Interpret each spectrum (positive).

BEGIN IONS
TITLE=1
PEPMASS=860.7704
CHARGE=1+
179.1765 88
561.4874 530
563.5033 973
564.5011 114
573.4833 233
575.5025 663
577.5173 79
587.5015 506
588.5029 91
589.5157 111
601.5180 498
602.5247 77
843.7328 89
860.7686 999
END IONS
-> Level 3: TG 51:3 | C54H98O6 | [M+NH4]+. Only the total of carbons and double bonds is known.
Assigned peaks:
- 860.7686: precursor
- 601.5180: C39H69O4+
- 589.5157: C38H69O4+
- 587.5015: C38H67O4+
- 577.5173: C37H69O4+
- 575.5025: C37H67O4+
- 563.5033: C36H67O4+
- 561.4874: C36H65O4+

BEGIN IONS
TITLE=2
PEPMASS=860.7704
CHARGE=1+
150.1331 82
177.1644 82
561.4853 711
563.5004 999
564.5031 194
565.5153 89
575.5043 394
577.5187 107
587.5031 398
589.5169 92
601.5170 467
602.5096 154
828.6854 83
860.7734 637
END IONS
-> [M+NH4]+ of TG 51:3, C54H98O6 (rule-based lipid annotation).
Assigned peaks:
- 860.7734: precursor
- 601.5170: C39H69O4+
- 589.5169: C38H69O4+
- 587.5031: C38H67O4+
- 577.5187: C37H69O4+
- 575.5043: C37H67O4+
- 565.5153: C36H69O4+
- 563.5004: C36H67O4+
- 561.4853: C36H65O4+

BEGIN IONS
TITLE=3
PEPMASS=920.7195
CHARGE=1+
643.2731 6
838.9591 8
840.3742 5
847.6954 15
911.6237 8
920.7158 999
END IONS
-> No confident match or formula.

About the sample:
Source: Homo sapiens
Instrument: 6545 Q-TOF LC/MS
Study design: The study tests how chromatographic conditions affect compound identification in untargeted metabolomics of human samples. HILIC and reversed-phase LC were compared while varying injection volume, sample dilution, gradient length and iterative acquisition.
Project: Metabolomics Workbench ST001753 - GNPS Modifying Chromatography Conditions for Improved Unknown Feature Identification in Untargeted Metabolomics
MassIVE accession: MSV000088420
